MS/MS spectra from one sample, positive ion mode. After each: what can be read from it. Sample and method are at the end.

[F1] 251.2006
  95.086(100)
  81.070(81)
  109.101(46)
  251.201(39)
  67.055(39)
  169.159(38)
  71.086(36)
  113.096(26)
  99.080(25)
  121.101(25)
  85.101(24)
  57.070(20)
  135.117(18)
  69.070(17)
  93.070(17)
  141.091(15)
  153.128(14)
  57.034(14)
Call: Fragments: 109.101 C8H13+, 95.086 C7H11+, 81.070 C6H9+, 67.055 C5H7+. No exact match. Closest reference: FA 20:2;O ([M+H-H2O]+ 307.2632), shifted by -56.0626 (-C4H8). That gives C16H27O2+. The link is tentative. RT 7.1 min.

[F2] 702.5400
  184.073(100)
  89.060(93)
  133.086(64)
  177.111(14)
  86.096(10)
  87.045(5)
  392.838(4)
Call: Peaks explained: 184.073 C5H15NO4P+, 87.045 C4H7O2+, 86.096 C5H12N+. The ion is best explained as C39H77NO7P+. RT 7.3 min.

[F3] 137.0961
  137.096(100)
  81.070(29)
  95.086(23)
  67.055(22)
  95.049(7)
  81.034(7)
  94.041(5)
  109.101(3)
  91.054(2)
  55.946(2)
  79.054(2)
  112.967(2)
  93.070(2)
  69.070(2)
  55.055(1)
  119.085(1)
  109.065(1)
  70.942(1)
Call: Fragment formulas: 95.086 C7H11+, 95.049 C6H7O+, 81.070 C6H9+, 67.055 C5H7+. The ion is C9H13O+. Estimated probability 1.00. RT 7.4 min.
Ranked candidates for C9H12O [M+H]+: 0.05 4-Ethyl-2-methylphenol, CCc1ccc(O)c(C)c1; 0.04 2-Ethyl-6-methylphenol, CCc1cccc(C)c1O; 0.04 Cc1ccc(C(C)O)cc1; 0.03 2-Ethyl-4-methylphenol, CCc1cc(C)ccc1O; 0.84 other

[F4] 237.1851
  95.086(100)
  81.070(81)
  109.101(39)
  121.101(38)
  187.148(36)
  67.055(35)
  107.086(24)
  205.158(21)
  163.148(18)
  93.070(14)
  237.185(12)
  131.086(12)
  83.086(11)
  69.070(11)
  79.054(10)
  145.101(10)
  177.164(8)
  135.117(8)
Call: Assigned ions: 121.101 C9H13+, 109.101 C8H13+, 95.086 C7H11+, 81.070 C6H9+. The ion is C15H25O2+. Estimated probability 1.00. RT 7.3 min.

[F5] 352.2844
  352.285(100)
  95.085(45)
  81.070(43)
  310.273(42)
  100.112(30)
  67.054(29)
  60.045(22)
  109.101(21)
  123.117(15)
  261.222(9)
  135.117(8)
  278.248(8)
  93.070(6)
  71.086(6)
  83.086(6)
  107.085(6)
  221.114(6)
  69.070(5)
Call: Fragment formulas: 95.085 C7H11+, 81.070 C6H9+. The ion is C21H38NO3+. Likely class: Fatty Acyls. Estimated probability 0.99. RT 7.9 min.

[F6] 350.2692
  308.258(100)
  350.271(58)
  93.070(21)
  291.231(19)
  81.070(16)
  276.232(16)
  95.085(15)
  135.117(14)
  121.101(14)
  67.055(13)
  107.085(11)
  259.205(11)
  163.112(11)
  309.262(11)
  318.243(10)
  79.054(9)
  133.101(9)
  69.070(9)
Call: Assigned ions: 308.258 C19H34NO2+, 291.231 C19H31O2+, 93.070 C7H9+, 81.070 C6H9+. The ion is C21H36NO3+. Estimated probability 1.00. RT 7.4 min.

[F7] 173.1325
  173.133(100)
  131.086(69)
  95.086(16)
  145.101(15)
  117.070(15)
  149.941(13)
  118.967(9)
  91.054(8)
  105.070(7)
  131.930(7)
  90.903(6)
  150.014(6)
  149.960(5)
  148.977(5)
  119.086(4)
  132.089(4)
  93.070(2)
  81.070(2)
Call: Peaks explained: 145.101 C11H13+, 131.086 C10H11+, 117.070 C9H9+, 105.070 C8H9+, 95.086 C7H11+, 91.054 C7H7+. The ion is C13H17+. Estimated probability 0.99. RT 7.4 min.

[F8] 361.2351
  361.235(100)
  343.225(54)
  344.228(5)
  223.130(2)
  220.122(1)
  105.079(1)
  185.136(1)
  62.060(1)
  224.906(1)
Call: Ion C20H34NaO4+, likely [M+Na]+ of C20H34O4; structure open. Estimated probability 0.98. RT 7.6 min.

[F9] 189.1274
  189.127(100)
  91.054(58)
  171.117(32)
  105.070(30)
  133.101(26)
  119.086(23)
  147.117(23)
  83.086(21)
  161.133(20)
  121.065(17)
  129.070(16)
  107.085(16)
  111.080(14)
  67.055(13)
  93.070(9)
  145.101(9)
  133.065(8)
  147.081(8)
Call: Assigned ions: 171.117 C13H15+, 91.054 C7H7+. The ion is C13H17O+. Estimated probability 1.00. RT 7.5 min.

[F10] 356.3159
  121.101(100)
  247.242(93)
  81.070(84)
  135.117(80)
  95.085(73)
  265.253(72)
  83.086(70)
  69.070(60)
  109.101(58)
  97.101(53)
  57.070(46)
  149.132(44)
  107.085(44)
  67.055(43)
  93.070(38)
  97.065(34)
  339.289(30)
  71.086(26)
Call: Assigned ions: 247.242 C18H31+, 135.117 C10H15+, 121.101 C9H13+, 81.070 C6H9+. The ion is C21H42NO3+. Estimated probability 1.00. RT 7.9 min.

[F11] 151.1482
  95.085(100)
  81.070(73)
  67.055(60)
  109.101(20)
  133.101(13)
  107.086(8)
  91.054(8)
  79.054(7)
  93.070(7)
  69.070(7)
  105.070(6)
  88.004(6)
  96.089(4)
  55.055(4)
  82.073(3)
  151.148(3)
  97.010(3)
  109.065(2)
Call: Fragments: 95.085 C7H11+, 81.070 C6H9+, 67.055 C5H7+. The ion is C11H19+. Estimated probability 1.00. RT 7.3 min.

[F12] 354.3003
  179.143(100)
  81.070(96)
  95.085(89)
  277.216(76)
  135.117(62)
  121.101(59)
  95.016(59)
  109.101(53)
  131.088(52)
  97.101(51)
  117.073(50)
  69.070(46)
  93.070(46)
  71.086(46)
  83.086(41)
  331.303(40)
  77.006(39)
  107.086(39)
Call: Fragments: 179.143 C12H19O+, 81.070 C6H9+. The ion is C21H40NO3+. Estimated probability 0.99. RT 7.5 min.

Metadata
Organism or sample type: Mus musculus
MS platform: Q Exactive
Preparation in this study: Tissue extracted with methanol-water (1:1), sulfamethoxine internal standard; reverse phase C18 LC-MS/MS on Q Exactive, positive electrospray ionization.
Sex: female
Material: kidney
Method: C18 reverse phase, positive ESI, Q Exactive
Extract: methanol-water (1:1)
Project: ABX 3D Mouse Plates 17-21
Tags: Antibiotics, mouse models
